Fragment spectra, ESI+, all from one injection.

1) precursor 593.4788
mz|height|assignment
279.233|100|C18H31O2+
575.464|99|C36H63O5+
557.460|94|C36H61O4+
435.350|59|
590.449|42|
558.467|41|
576.470|35|
591.460|32|
203.128|31|C10H19O4+
593.480|31|C36H65O6+ (precursor)
What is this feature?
The ion is C36H65O6+. Estimated probability 0.95. Retention time: 333 s.

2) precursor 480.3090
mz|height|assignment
339.291|100|C21H39O3+
480.312|41|
340.294|38|
462.295|23|C23H45NO6P+
308.294|18|C20H38NO+
419.258|9|C21H40O6P+
463.302|6|
155.010|6|C3H8O5P+
341.301|6|C21H41O3+
265.253|5|C18H33O+
Which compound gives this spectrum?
Fragments are those of a lysophosphatidylethanolamine. Mass fits LPE 18:1, C23H46NO7P, as [M+H]+. Double-bond position and branching are not determined. Retention time: 265 s.

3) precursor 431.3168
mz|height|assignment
431.316|100|C27H43O4+ (precursor)
395.296|43|C27H39O2+
413.304|25|C27H41O3+
367.301|16|C26H39O+
377.289|10|
396.304|10|
177.125|7|C12H17O+
414.307|7|
269.192|7|
173.133|5|C13H17+
Annotation?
Level 3: C27H42O4 | [M+H]+ | OC1CC2=CC(=O)CCC2(C)C2CCC3(C)C(C(C)CCCC(C)C(=O)O)CCC3C12 or isomer. Belongs to Lipids and lipid-like molecules / Steroids and steroid derivatives. Retention time: 263 s.

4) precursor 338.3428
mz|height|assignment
338.343|100|C22H44NO+ (precursor)
321.317|22|
303.305|12|C22H39+
97.101|6|C7H13+
135.117|6|C10H15+
322.321|5|
111.116|4|C8H15+
81.068|4|C6H9+
128.106|4|C7H14NO+
83.084|4|C6H11+
What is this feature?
[M+H]+ of FA 22:1 amide, C22H43NO; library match, given at the level the spectrum supports. Double-bond position and branching are not determined. Belongs to fatty acid amide. Retention time: 356 s.

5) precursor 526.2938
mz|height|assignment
385.276|100|C25H37O3+
526.295|71|C27H45NO7P+ (precursor)
481.234|45|C25H38O7P+
524.274|42|
386.277|33|
508.289|21|
463.224|15|C25H36O6P+
482.238|11|
354.276|9|
509.284|7|
Annotation?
Lipid: LPE 22:6 (C27H44NO7P, [M+H]+). Retention time: 253 s.

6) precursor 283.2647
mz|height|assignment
247.243|100|C18H31+
265.257|51|
85.099|44|C6H13+
191.180|33|
163.149|31|
125.098|30|
167.143|29|C11H19O+
139.112|28|C9H15O+
149.132|28|C11H17+
195.174|26|C13H23O+
What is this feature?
The ion is C18H35O2+. Estimated probability 0.95. Retention time: 329 s.
Structure candidates for C18H34O2 [M+H]+, most likely first: 5-tetradecyloxolan-2-one, CCCCCCCCCCCCCCC1CCC(=O)O1 (4%); something else (96%)

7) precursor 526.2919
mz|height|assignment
385.276|100|
386.273|33|
524.282|18|
120.967|12|C2H2O4P+
526.289|9|
383.259|9|C25H35O3+
387.278|8|
508.292|8|
119.083|7|
185.134|7|
Identity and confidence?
Fragments are those of a lysophosphatidylethanolamine. Mass fits LPE 22:6, C27H44NO7P, as [M+H]+. Double-bond position and branching are not determined. Retention time: 251 s.

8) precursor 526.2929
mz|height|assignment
385.277|100|
524.282|17|
386.281|15|
526.297|13|
413.890|6|
216.067|5|C12H10NO3+
362.281|5|
481.234|5|C25H38O7P+
488.147|5|
121.101|4|C9H13+
Which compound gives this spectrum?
Fragments are those of a lysophosphatidylethanolamine. Mass fits LPE 22:6, C27H44NO7P, as [M+H]+. The chain is known only by its carbons and double bonds. Retention time: 250 s.

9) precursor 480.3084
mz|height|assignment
339.288|100|C21H39O3+
340.294|29|
480.305|11|C23H47NO7P+ (precursor)
277.232|6|
303.314|5|
427.297|5|
342.248|5|
387.811|5|
335.226|4|
434.238|4|
What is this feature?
[M+H]+ of LPE 18:1, C23H46NO7P (rule-based lipid annotation). Retention time: 261 s.

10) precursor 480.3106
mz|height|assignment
339.291|100|C21H39O3+
480.312|57|C23H47NO7P+ (precursor)
340.293|30|
462.302|16|
477.316|14|
478.325|12|
308.292|9|C20H38NO+
419.262|9|
216.064|7|
265.253|5|C18H33O+
Identity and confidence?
Lipid: LPE 18:1 (C23H46NO7P, [M+H]+). Retention time: 265 s.

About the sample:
Source: Homo sapiens
MS platform: maXis
Dataset: DrugMetabolism
